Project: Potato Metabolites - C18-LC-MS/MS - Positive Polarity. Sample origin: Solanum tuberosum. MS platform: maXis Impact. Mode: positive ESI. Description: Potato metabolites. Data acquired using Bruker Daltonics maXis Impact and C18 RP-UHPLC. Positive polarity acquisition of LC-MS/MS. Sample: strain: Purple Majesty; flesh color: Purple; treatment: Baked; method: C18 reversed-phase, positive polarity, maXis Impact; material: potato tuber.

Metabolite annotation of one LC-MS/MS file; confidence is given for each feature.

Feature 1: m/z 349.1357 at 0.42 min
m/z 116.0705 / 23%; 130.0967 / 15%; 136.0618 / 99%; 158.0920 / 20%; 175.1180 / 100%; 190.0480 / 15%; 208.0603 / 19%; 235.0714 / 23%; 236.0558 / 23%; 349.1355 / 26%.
C12H21N4O8+; most likely C12H20N4O8 as [M+H]+. No structure assigned. Likely class: Carboxylic acids and derivatives. Estimated probability 0.91.
Assigned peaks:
  349.1355 C12H21N4O8+ (precursor)
  236.0558 C11H10NO5+
  235.0714 C11H11N2O4+
  208.0603 C10H10NO4+
  175.1180 C6H15N4O2+
  158.0920 C6H12N3O2+
  130.0967 C5H12N3O+
  116.0705 C5H10NO2+
Candidates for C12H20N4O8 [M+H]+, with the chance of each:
  N=C(N)NCCCC(NC(=O)C(O)(CC(=O)O)CC(=O)O)C(=O)O (26%)
  N2-(2-Carboxymethyl-2-hydroxysuccinoyl)arginine, COC(=O)C(O)(CC(=O)O)C(=O)NC(CCCNC(=N)N)C(=O)O (6%)
  not listed (68%)

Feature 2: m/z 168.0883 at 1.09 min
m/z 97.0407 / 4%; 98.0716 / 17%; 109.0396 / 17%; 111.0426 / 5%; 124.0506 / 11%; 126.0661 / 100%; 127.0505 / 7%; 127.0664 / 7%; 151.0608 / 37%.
C6H10N5O+; most likely C6H9N5O as [M+H]+. No structure assigned. Likely class: Diazines. Estimated probability 1.00.
Assigned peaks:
  151.0608 C6H7N4O+ (NH3 lost)
  126.0661 C5H8N3O+ (CH2N2 lost)
  124.0506 C5H6N3O+ (CH4N2 lost)
  109.0396 C5H5N2O+ (CH5N3 lost)
  98.0716 C4H8N3+ (C2H2N2O lost)

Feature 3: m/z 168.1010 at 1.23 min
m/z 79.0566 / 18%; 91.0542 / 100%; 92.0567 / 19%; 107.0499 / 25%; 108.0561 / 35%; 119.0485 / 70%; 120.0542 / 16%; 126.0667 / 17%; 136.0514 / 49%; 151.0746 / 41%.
The ion is C9H14NO2+. Estimated probability 0.99.
Assigned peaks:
  151.0746 C9H11O2+ (NH3 lost)
  136.0514 C8H8O2+•
  119.0485 C8H7O+ (CH7NO lost)
  108.0561 C7H8O+•
  107.0499 C7H7O+ (C2H7NO lost)
  91.0542 C7H7+ (C2H7NO2 lost)

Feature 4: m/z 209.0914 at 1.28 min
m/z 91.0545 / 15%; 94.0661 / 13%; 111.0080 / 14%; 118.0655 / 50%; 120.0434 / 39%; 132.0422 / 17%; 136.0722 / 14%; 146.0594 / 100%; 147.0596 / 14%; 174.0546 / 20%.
Level 3: C10H12N2O3 | [M+H]+ | Kynurenine or isomer | Nc1ccccc1C(=O)CC(N)C(=O)O.
Assigned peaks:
  174.0546 C10H8NO2+ (H2O + NH3 lost)
  146.0594 C9H8NO+ (CH5NO2 lost)
  120.0434 C7H6NO+ (C3H7NO2 lost)
  118.0655 C8H8N+ (C2H5NO3 lost)
  94.0661 C6H8N+
  91.0545 C7H7+

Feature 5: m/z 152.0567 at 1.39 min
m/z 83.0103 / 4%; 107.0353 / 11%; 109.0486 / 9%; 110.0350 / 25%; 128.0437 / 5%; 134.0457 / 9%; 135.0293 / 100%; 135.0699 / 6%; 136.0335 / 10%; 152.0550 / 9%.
The ion is C5H6N5O+. Likely class: Imidazopyrimidines. Estimated probability 1.00.
Assigned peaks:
  152.0550 C5H6N5O+ (precursor)
  135.0293 C5H3N4O+ (NH3 lost)
  134.0457 C5H4N5+ (H2O lost)
  110.0350 C4H4N3O+ (CH2N2 lost)
  107.0353 C4H3N4+ (CH3NO lost)

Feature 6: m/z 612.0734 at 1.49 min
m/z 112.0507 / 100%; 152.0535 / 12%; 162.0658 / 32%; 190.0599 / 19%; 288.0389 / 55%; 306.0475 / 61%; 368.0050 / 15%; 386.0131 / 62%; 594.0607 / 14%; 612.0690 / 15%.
C18H24N5O15P2+; most likely C18H23N5O15P2 as [M+H]+. No structure assigned. Likely class: Pyrimidine nucleotides. Estimated probability 0.92.
Assigned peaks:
  612.0690 C18H24N5O15P2+ (precursor)
  594.0607 C18H22N5O14P2+ (H2O lost)
  190.0599 C9H8N3O2+
  162.0658 C8H8N3O+
  112.0507 C4H6N3O+
Candidates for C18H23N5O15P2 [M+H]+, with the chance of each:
  Nc1ccn(C2OC3COP(=O)(O)OC4C(COP(=O)(O)OC3C2O)OC(n2ccc(=O)[nH]c2=O)C4O)c(=O)n1 (11%)
  Nc1ccn(C2OC(COP(=O)(O)OC3C(CO)OC(n4ccc(=O)[nH]c4=O)C3O)C3OP(=O)(O)OC32)c(=O)n1 (in silico) (6%)
  not listed (83%)

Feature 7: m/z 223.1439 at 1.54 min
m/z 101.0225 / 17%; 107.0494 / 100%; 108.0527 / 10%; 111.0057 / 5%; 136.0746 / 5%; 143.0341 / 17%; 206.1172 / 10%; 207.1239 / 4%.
The ion is C12H19N2O2+. Estimated probability 1.00.
Assigned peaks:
  206.1172 C12H16NO2+ (NH3 lost)
  136.0746 C8H10NO+ (C4H9NO lost)
  107.0494 C7H7O+

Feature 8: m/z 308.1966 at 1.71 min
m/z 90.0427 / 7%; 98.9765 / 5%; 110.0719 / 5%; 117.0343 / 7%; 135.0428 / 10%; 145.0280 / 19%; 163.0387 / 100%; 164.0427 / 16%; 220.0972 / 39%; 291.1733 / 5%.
C16H26N3O3+; most likely C16H25N3O3 as [M+H]+. No structure assigned. Estimated probability 0.93.
Assigned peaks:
  220.0972 C12H14NO3+ (C4H12N2 lost)
  163.0387 C9H7O3+
  145.0280 C9H5O2+
  117.0343 C8H5O+
  110.0719 C5H8N3+
Candidates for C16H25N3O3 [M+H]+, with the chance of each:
  N-caffeoylspermidine, NCCCCNCCCNC(=O)C=Cc1ccc(O)c(O)c1 (33%)
  NCCCNCCCCNC(=O)C=Cc1ccc(O)c(O)c1 (in silico) (14%)
  not listed (53%)

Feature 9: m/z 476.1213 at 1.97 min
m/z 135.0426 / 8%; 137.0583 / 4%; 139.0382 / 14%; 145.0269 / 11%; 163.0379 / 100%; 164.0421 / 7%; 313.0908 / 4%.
The ion is C19H26NO11S+. Likely class: Carboxylic acids and derivatives. Estimated probability 0.97.
Assigned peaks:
  163.0379 C9H7O3+
  139.0382 C7H7O3+

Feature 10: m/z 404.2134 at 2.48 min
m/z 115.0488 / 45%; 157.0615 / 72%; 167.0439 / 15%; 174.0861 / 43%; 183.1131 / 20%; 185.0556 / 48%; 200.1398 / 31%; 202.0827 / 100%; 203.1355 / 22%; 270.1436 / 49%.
C16H30N5O7+; most likely C16H29N5O7 as [M+H]+. No structure assigned. Estimated probability 0.96.
Assigned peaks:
  270.1436 C12H20N3O4+
  202.0827 C7H12N3O4+
  200.1398 C9H18N3O2+
  185.0556 C7H9N2O4+
  183.1131 C9H15N2O2+
  174.0861 C6H12N3O3+
  157.0615 C6H9N2O3+
Candidates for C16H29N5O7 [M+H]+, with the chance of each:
  CC(C)CC(NC(=O)C(CC(N)=O)NC(=O)C(N)CO)C(=O)NC(C)C(=O)O (in silico) (12%)
  CCC(C)C(NC(=O)C(CC(N)=O)NC(=O)C(N)CO)C(=O)NC(C)C(=O)O (in silico) (4%)
  not listed (84%)

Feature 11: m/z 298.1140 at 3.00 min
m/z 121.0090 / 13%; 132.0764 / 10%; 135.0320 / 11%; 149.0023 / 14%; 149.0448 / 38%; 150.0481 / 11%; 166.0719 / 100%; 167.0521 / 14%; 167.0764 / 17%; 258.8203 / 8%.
The ion is C11H16N5O5+. Estimated probability 0.99.
Assigned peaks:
  166.0719 C6H8N5O+
  135.0320 C7H5NO2+•
  132.0764 C4H10N3O2+

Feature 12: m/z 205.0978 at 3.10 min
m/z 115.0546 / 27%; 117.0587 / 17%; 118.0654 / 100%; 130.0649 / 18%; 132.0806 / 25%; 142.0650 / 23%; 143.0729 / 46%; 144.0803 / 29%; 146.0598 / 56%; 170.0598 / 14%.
C11H12N2O2, seen as [M+H]+. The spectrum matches Tryptophan, NC(Cc1c[nH]c2ccccc12)C(=O)O (MSI level 2). (Indoles and derivatives).
Assigned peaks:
  170.0598 C11H8NO+ (H2O + NH3 lost)
  146.0598 C9H8NO+ (C2H5NO lost)
  144.0803 C10H10N+ (CH3NO2 lost)
  143.0729 C10H9N+•
  142.0650 C10H8N+ (CH5NO2 lost)
  132.0806 C9H10N+ (*Cc1c[nH]c2ccccc12)
  130.0649 C9H8N+ indolylmethyl (quinolinium)
  118.0654 C8H8N+ (*c1c[nH]c2ccccc12)
  115.0546 C9H7+ (C2H6N2O2 lost)

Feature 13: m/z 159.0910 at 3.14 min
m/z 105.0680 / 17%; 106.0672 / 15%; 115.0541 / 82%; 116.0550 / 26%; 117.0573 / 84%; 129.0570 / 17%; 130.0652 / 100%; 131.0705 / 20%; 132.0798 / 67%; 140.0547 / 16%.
C10H11N2+; most likely C10H10N2 as [M+H]+. No structure assigned. Likely class: Indoles and derivatives. Estimated probability 0.92.
Assigned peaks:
  132.0798 C9H10N+ (HCN lost)
  130.0652 C9H8N+ (CH3N lost)
  129.0570 C9H7N+•
  117.0573 C8H7N+•
  115.0541 C9H7+ (CH4N2 lost)
Candidates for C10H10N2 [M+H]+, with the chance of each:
  1,2,3,4-tetrahydropyrrolo[2,3-b]indole, c1ccc2c3c([nH]c2c1)NCC3 (39%)
  3-(aziridin-2-yl)-1H-indole, c1ccc2c(C3CN3)c[nH]c2c1 (10%)
  2-(1H-indol-3-yl)ethanimine, N=CCc1c[nH]c2ccccc12 (6%)
  not listed (45%)

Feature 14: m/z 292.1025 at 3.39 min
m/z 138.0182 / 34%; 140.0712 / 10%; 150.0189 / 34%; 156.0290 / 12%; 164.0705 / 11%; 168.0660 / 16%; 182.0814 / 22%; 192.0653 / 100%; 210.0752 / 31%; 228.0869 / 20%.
The ion is C11H18NO8+. Likely class: Carboxylic acids and derivatives. Estimated probability 1.00.
Assigned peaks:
  228.0869 C10H14NO5+ (CH2O2 + H2O lost)
  210.0752 C10H12NO4+ (CH6O4 lost)
  192.0653 C10H10NO3+
  182.0814 C9H12NO3+
  168.0660 C8H10NO3+
  164.0705 C9H10NO2+
  156.0290 C6H6NO4+
  150.0189 C7H4NO3+
  140.0712 C7H10NO2+
  138.0182 C6H4NO3+

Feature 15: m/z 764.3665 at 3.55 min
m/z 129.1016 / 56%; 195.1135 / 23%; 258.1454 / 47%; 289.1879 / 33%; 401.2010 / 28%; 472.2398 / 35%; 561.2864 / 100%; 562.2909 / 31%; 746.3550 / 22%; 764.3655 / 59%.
C31H54N7O15+; most likely C31H53N7O15 as [M+H]+. No structure assigned. Likely class: Polypeptides. Estimated probability 1.00.
Assigned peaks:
  764.3655 C31H54N7O15+ (precursor)
  746.3550 C31H52N7O14+ (H2O lost)
  195.1135 C10H15N2O2+
Candidates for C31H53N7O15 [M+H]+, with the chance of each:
  CC(=O)NC1C(O)OC(CO)C(O)C1OC(C)C(=O)NC(C)C(=O)NC(CCC(=O)NC(CCCCN)C(=O)NC(C)C(=O)NC(C)C(=O)O)C(=O)O (52%)
  not listed (48%)

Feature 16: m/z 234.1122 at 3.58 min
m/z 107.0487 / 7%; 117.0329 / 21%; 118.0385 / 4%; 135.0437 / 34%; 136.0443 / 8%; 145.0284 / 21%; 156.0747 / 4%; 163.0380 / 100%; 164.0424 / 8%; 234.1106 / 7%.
The ion is C13H16NO3+. Likely class: Cinnamic acids and derivatives. Estimated probability 1.00.
Assigned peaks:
  234.1106 C13H16NO3+ (precursor)
  163.0380 C9H7O3+ (C4H9N lost)
  145.0284 C9H5O2+ (C4H11NO lost)
  135.0437 C8H7O2+ (C5H9NO lost)
  117.0329 C8H5O+
  107.0487 C7H7O+

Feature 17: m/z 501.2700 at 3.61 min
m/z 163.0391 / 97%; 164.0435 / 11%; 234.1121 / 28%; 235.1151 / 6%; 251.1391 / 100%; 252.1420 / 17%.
The ion is C26H37N4O6+. Likely class: Cinnamic acids and derivatives. Estimated probability 1.00.
Assigned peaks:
  251.1391 C13H19N2O3+
  234.1121 C13H16NO3+
  163.0391 C9H7O3+

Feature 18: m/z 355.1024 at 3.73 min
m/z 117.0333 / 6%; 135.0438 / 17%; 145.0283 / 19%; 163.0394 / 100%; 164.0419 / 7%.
Chlorogenic Acid, C16H18O9, [M+H]+, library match (level 2). SMILES O=C(C=Cc1ccc(O)c(O)c1)OC1CC(O)(C(=O)O)CC(O)C1O Could also be Cryptochlorogenic acid (O=C(C=Cc1ccc(O)c(O)c1)OC1C(O)CC(O)(C(=O)O)CC1O). Belongs to Organic oxygen compounds / Organooxygen compounds.
Assigned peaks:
  163.0394 C9H7O3+
  145.0283 C9H5O2+
  135.0438 C8H7O2+
  117.0333 C8H5O+

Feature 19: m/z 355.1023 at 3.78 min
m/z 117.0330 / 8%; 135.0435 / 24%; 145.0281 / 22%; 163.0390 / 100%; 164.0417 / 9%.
C16H18O9, seen as [M+H]+. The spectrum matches Chlorogenic Acid, O=C(C=Cc1ccc(O)c(O)c1)OC1CC(O)(C(=O)O)CC(O)C1O (MSI level 2). Ambiguous: Cryptochlorogenic acid (O=C(C=Cc1ccc(O)c(O)c1)OC1C(O)CC(O)(C(=O)O)CC1O) fits too.
Assigned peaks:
  163.0390 C9H7O3+
  145.0281 C9H5O2+
  135.0435 C8H7O2+
  117.0330 C8H5O+

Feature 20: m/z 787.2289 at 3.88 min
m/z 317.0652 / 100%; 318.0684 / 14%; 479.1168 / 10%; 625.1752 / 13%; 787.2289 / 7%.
The ion is C34H43O21+. Likely class: Flavonoids. Estimated probability 1.00.
Assigned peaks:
  787.2289 C34H43O21+ (precursor)
  625.1752 C28H33O16+
  479.1168 C22H23O12+
  317.0652 C16H13O7+
Candidates, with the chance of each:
  COc1cc(-c2oc3cc(OC4OC(COC5OC(C)C(O)C(O)C5O)C(O)C(O)C4O)cc(O)c3c(=O)c2OC2OC(CO)C(O)C(O)C2O)ccc1O as [M+H]+ (12%)
  COc1cc(-c2oc3cc(OC4OC(CO)C(O)C(O)C4O)cc(O)c3c(=O)c2OC2OC(COC3OC(C)C(O)C(O)C3O)C(O)C(O)C2O)ccc1O as [M+H]+ (8%)
  COc1ccc(-c2oc3cc(OC4OC(CO)C(O)C(O)C4O)cc(O)c3c(=O)c2OC2OC(COC3OC(C)C(O)C(O)C3O)C(O)C(O)C2O)cc1O as [M+H]+ (7%)
  COc1cc(-c2[o+]c3cc(O)cc(OC4OC(CO)C(O)C(O)C4O)c3cc2OC2OC(COC3OC(C)C(O)C(O)C3O)C(O)C(O)C2O)cc(O)c1O as [M]+ (7%)
  not listed (66%)

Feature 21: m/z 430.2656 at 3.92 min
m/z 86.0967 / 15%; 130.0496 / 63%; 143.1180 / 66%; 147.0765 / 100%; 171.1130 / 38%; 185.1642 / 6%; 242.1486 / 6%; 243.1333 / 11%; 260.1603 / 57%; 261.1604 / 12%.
C19H36N5O6+; most likely C19H35N5O6 as [M+H]+. No structure assigned. Likely class: Polypeptides. Estimated probability 0.98.
Assigned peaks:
  260.1603 C11H22N3O4+
  243.1333 C11H19N2O4+
  242.1486 C11H20N3O3+
  185.1642 C10H21N2O+
  171.1130 C8H15N2O2+
  147.0765 C5H11N2O3+
  143.1180 C7H15N2O+
  130.0496 C5H8NO3+
  86.0967 C5H12N+
Candidates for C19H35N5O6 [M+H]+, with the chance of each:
  CC(C)CC(NC(=O)C(NC(=O)C(C)N)C(C)C)C(=O)NC(CCC(N)=O)C(=O)O (in silico) (9%)
  CCC(C)C(NC(=O)C(NC(=O)C(C)N)C(C)C)C(=O)NC(CCC(N)=O)C(=O)O (in silico) (3%)
  not listed (88%)

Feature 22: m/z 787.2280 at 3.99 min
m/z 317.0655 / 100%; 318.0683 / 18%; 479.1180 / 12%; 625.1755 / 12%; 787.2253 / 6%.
The ion is C34H43O21+. Likely class: Flavonoids. Estimated probability 1.00.
Assigned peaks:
  787.2253 C34H43O21+ (precursor)
  625.1755 C28H33O16+
  479.1180 C22H23O12+
  317.0655 C16H13O7+
Candidates, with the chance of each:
  COc1cc(-c2oc3cc(OC4OC(COC5OC(C)C(O)C(O)C5O)C(O)C(O)C4O)cc(O)c3c(=O)c2OC2OC(CO)C(O)C(O)C2O)ccc1O as [M+H]+ (12%)
  COc1cc(-c2oc3cc(OC4OC(CO)C(O)C(O)C4O)cc(O)c3c(=O)c2OC2OC(COC3OC(C)C(O)C(O)C3O)C(O)C(O)C2O)ccc1O as [M+H]+ (8%)
  COc1ccc(-c2oc3cc(OC4OC(CO)C(O)C(O)C4O)cc(O)c3c(=O)c2OC2OC(COC3OC(C)C(O)C(O)C3O)C(O)C(O)C2O)cc1O as [M+H]+ (7%)
  COc1cc(-c2[o+]c3cc(O)cc(OC4OC(CO)C(O)C(O)C4O)c3cc2OC2OC(COC3OC(C)C(O)C(O)C3O)C(O)C(O)C2O)cc(O)c1O as [M]+ (7%)
  not listed (66%)

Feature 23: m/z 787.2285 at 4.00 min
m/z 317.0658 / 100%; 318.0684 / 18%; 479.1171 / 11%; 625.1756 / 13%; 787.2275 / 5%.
The ion is C34H43O21+. Likely class: Flavonoids. Estimated probability 1.00.
Assigned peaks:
  787.2275 C34H43O21+ (precursor)
  625.1756 C28H33O16+
  479.1171 C22H23O12+
  317.0658 C16H13O7+
Candidates, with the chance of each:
  COc1cc(-c2oc3cc(OC4OC(COC5OC(C)C(O)C(O)C5O)C(O)C(O)C4O)cc(O)c3c(=O)c2OC2OC(CO)C(O)C(O)C2O)ccc1O as [M+H]+ (12%)
  COc1cc(-c2oc3cc(OC4OC(CO)C(O)C(O)C4O)cc(O)c3c(=O)c2OC2OC(COC3OC(C)C(O)C(O)C3O)C(O)C(O)C2O)ccc1O as [M+H]+ (8%)
  COc1ccc(-c2oc3cc(OC4OC(CO)C(O)C(O)C4O)cc(O)c3c(=O)c2OC2OC(COC3OC(C)C(O)C(O)C3O)C(O)C(O)C2O)cc1O as [M+H]+ (7%)
  COc1cc(-c2[o+]c3cc(O)cc(OC4OC(CO)C(O)C(O)C4O)c3cc2OC2OC(COC3OC(C)C(O)C(O)C3O)C(O)C(O)C2O)cc(O)c1O as [M]+ (7%)
  not listed (66%)

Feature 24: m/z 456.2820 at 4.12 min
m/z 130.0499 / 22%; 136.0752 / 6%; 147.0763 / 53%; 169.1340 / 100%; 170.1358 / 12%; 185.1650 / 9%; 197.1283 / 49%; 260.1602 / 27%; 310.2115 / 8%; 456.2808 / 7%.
C21H38N5O6+; most likely C21H37N5O6 as [M+H]+. No structure assigned. Likely class: Polypeptides. Estimated probability 1.00.
Assigned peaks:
  456.2808 C21H38N5O6+ (precursor)
  310.2115 C16H28N3O3+
  260.1602 C11H22N3O4+
  197.1283 C10H17N2O2+
  185.1650 C10H21N2O+
  169.1340 C9H17N2O+
  147.0763 C5H11N2O3+
  136.0752 C8H10NO+
  130.0499 C5H8NO3+
Candidates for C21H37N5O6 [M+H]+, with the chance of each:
  CC(C)CC(NC(=O)C(NC(=O)C1CCCN1)C(C)C)C(=O)NC(CCC(N)=O)C(=O)O (in silico) (14%)
  CCC(C)C(NC(=O)C(NC(=O)C1CCCN1)C(C)C)C(=O)NC(CCC(N)=O)C(=O)O (in silico) (7%)
  not listed (79%)

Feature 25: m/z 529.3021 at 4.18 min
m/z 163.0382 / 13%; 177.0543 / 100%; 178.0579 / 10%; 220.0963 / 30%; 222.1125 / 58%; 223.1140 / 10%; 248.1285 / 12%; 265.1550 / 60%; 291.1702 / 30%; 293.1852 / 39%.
The ion is C28H41N4O6+. Estimated probability 0.99.
Assigned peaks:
  293.1852 C16H25N2O3+
  291.1702 C16H23N2O3+
  265.1550 C14H21N2O3+
  248.1285 C14H18NO3+
  222.1125 C12H16NO3+
  220.0963 C12H14NO3+
  177.0543 C10H9O3+
  163.0382 C9H7O3+

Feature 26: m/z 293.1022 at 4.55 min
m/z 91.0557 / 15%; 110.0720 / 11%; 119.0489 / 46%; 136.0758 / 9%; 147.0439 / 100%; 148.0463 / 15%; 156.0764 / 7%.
The ion is C15H17O6+. Likely class: Cinnamic acids and derivatives. Estimated probability 0.98.
Assigned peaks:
  147.0439 C9H7O2+
  119.0489 C8H7O+
Candidates, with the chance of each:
  O=C(C=Cc1ccc(O)cc1)OC1COC2C(O)COC12 as [M+H]+ (13%)
  CC1OC(O)C(OC(=O)C=Cc2ccc(O)cc2)C(O)C1O as [M+H-H2O]+ (in silico) (7%)
  not listed (80%)

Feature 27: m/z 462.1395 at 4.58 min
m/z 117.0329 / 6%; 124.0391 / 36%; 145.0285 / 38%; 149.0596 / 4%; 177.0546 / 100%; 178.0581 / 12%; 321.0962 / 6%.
C22H24NO10+; most likely C22H23NO10 as [M+H]+. No structure assigned. Estimated probability 0.95.
Assigned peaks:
  321.0962 C16H17O7+
  177.0546 C10H9O3+
  149.0596 C9H9O2+
  145.0285 C9H5O2+
  124.0391 C6H6NO2+
  117.0329 C8H5O+
Candidates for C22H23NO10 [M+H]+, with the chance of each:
  COc1cc(C=CC(=O)OCC2OC(OC(=O)c3cccnc3)C(O)C(O)C2O)ccc1O (in silico) (10%)
  COc1cc(C=CC(=O)OCC2OC([n+]3cccc(C(=O)[O-])c3)C(O)C(O)C2O)ccc1O (in silico) (6%)
  not listed (84%)

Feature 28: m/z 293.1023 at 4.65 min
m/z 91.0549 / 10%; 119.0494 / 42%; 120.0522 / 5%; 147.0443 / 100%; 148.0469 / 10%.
The ion is C15H17O6+. Likely class: Cinnamic acids and derivatives. Possibly formed in the source. Estimated probability 0.99.
Assigned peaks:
  147.0443 C9H7O2+
  119.0494 C8H7O+
  91.0549 C7H7+

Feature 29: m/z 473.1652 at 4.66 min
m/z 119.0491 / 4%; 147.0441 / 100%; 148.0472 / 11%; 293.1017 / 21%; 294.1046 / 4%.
C21H29O12+; most likely C21H28O12 as [M+H]+. No structure assigned. Estimated probability 0.94.
Assigned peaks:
  293.1017 C15H17O6+
  147.0441 C9H7O2+
  119.0491 C8H7O+
Candidates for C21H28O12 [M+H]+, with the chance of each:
  CC1OC(OCC2OC(O)C(O)C(O)C2O)C(O)C(O)C1OC(=O)C=Cc1ccc(O)cc1 (in silico) (10%)
  CC1OC(OCC2OC(O)C(O)C(O)C2O)C(OC(=O)C=Cc2ccc(O)cc2)C(O)C1O (in silico) (5%)
  not listed (85%)

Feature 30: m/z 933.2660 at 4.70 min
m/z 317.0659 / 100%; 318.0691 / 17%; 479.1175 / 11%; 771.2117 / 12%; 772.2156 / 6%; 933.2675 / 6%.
[M]+ of Petunidin-3-coumaroyl rutinoside-5-glucoside (C43H49O23); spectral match. COc1cc(-c2[o+]c3cc(O)cc(OC4OC(CO)C(O)C(O)C4O)c3cc2OC2OC(COC3OC(C)C(OC(=O)C=Cc4ccc(O)cc4)C(O)C3O)C(O)C(O)C2O)cc(O)c1O Stereochemistry is not determined. (Phenylpropanoids and polyketides / Flavonoids).
Assigned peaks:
  933.2675 C43H49O23+ (precursor)
  771.2117 C37H39O18+
  479.1175 C22H23O12+
  317.0659 C16H13O7+

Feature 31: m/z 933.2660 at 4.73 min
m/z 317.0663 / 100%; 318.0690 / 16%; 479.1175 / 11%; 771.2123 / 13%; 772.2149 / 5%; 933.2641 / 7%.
[M]+ of Petunidin-3-coumaroyl rutinoside-5-glucoside (C43H49O23); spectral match. COc1cc(-c2[o+]c3cc(O)cc(OC4OC(CO)C(O)C(O)C4O)c3cc2OC2OC(COC3OC(C)C(OC(=O)C=Cc4ccc(O)cc4)C(O)C3O)C(O)C(O)C2O)cc(O)c1O Stereochemistry is not determined. Compound class: Phenylpropanoids and polyketides / Flavonoids.
Assigned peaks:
  933.2641 C43H49O23+ (precursor)
  771.2123 C37H39O18+
  479.1175 C22H23O12+
  317.0663 C16H13O7+

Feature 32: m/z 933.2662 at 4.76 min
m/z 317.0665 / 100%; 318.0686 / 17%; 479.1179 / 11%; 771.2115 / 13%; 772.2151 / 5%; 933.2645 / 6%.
C43H49O23, seen as [M]+. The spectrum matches Petunidin-3-coumaroyl rutinoside-5-glucoside, COc1cc(-c2[o+]c3cc(O)cc(OC4OC(CO)C(O)C(O)C4O)c3cc2OC2OC(COC3OC(C)C(OC(=O)C=Cc4ccc(O)cc4)C(O)C3O)C(O)C(O)C2O)cc(O)c1O (MSI level 2). A positional isomer or stereoisomer could give the same spectrum. Belongs to Phenylpropanoids and polyketides > Flavonoids.
Assigned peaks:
  933.2645 C43H49O23+ (precursor)
  771.2115 C37H39O18+
  479.1179 C22H23O12+
  317.0665 C16H13O7+

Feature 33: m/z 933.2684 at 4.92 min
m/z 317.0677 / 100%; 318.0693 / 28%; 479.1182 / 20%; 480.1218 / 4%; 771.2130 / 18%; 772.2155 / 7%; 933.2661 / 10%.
Putatively Petunidin-3-coumaroyl rutinoside-5-glucoside (C43H49O23, [M]+): COc1cc(-c2[o+]c3cc(O)cc(OC4OC(CO)C(O)C(O)C4O)c3cc2OC2OC(COC3OC(C)C(OC(=O)C=Cc4ccc(O)cc4)C(O)C3O)C(O)C(O)C2O)cc(O)c1O Stereochemistry is not determined. Belongs to Flavonoids.
Assigned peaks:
  933.2661 C43H49O23+ (precursor)
  771.2130 C37H39O18+
  479.1182 C22H23O12+

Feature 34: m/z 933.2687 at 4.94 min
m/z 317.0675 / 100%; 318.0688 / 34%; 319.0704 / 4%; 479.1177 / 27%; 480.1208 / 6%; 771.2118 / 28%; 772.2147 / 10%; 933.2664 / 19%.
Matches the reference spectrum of Petunidin-3-coumaroyl rutinoside-5-glucoside. Formula C43H49O23, ion [M]+, structure COc1cc(-c2[o+]c3cc(O)cc(OC4OC(CO)C(O)C(O)C4O)c3cc2OC2OC(COC3OC(C)C(OC(=O)C=Cc4ccc(O)cc4)C(O)C3O)C(O)C(O)C2O)cc(O)c1O. A positional isomer or stereoisomer could give the same spectrum. Belongs to Phenylpropanoids and polyketides / Flavonoids.
Assigned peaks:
  933.2664 C43H49O23+ (precursor)
  771.2118 C37H39O18+
  479.1177 C22H23O12+

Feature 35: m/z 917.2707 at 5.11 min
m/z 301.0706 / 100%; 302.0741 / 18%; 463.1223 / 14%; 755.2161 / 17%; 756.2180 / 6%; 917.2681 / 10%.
[M]+ of C43H49O22; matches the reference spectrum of c1(C=CC(=O)OC2C(C)OC(OCC3OC(Oc4cc5c(OC6OC(CO)C(O)C(O)C6O)cccc5[o+]c4-c4cc(O)c(O)c(OC)c4)C(O)C(O)C3O)C(O)C2O)ccc(O)cc1. No standard was run, so an isomer is possible.
Assigned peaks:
  917.2681 C43H49O22+ (precursor)
  755.2161 C37H39O17+
  463.1223 C22H23O11+
  301.0706 C16H13O6+

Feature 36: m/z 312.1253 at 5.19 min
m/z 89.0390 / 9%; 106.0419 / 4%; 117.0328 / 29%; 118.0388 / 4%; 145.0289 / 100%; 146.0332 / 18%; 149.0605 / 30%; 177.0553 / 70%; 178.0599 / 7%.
The ion is C18H18NO4+. Estimated probability 1.00.
Assigned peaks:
  177.0553 C10H9O3+
  149.0605 C9H9O2+
  145.0289 C9H5O2+
  117.0328 C8H5O+
  89.0390 C7H5+

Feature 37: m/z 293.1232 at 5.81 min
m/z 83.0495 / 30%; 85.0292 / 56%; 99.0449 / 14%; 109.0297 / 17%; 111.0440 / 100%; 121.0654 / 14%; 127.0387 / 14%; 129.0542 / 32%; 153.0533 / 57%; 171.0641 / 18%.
The ion is C12H21O8+. Estimated probability 1.00.
Assigned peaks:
  171.0641 C8H11O4+
  129.0542 C6H9O3+
  127.0387 C6H7O3+
  121.0654 C8H9O+
  111.0440 C6H7O2+
  99.0449 C5H7O2+
  85.0292 C4H5O2+
  83.0495 C5H7O+

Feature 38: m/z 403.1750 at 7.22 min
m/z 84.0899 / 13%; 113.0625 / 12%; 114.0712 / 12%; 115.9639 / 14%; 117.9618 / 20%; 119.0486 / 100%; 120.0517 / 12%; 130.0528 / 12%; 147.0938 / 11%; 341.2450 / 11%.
The ion is C22H27O7+. Estimated probability 0.90.
Assigned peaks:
  119.0486 C8H7O+

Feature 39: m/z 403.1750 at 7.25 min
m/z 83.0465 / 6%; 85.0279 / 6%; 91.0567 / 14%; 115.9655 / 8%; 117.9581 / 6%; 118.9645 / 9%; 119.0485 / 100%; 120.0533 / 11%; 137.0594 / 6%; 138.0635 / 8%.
The ion is C22H27O7+. Estimated probability 0.96.
Assigned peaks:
  137.0594 C8H9O2+
  119.0485 C8H7O+
  85.0279 C4H5O2+

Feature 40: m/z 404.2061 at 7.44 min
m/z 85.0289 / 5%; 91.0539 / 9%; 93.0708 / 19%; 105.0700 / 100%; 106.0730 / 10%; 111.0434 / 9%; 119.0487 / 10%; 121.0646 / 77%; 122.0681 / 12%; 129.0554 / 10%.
C22H30NO6+; most likely C22H26O6 as [M+NH4]+. No structure assigned. Estimated probability 0.93.
Assigned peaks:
  129.0554 C6H9O3+
  121.0646 C8H9O+
  119.0487 C8H7O+
  111.0434 C6H7O2+
  105.0700 C8H9+
  93.0708 C7H9+
  91.0539 C7H7+
  85.0289 C4H5O2+
Candidates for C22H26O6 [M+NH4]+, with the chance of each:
  Cc1ccc(C2OC3COC(c4ccc(C)cc4)OC3C(C(O)CO)O2)cc1 (47%)
  Cc1ccc(C2OCC(C(O)C(O)C3COC(c4ccc(C)cc4)O3)O2)cc1 (9%)
  Cc1ccccc1C1OC2COC(c3ccccc3C)OC2C(C(O)CO)O1 (4%)
  Cc1ccc(C2OCC(C3OC(c4ccc(C)cc4)OC3C(O)CO)O2)cc1 (3%)
  not listed (37%)

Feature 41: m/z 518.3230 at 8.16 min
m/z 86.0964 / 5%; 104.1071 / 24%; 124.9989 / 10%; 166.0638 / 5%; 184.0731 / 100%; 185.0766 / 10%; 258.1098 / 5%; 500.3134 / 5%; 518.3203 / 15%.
LPC 18:3, C26H48NO7P, [M+H]+; lysophosphatidylcholine by its class-specific fragments.
Assigned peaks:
  518.3203 C26H49NO7P+ (precursor)
  500.3134 C26H47NO6P+ (H2O lost)
  258.1098 C8H21NO6P+
  184.0731 C5H15NO4P+
  166.0638 C12H8N+
  124.9989 C2H6O4P+
  104.1071 C5H14NO+
  86.0964 C5H12N+
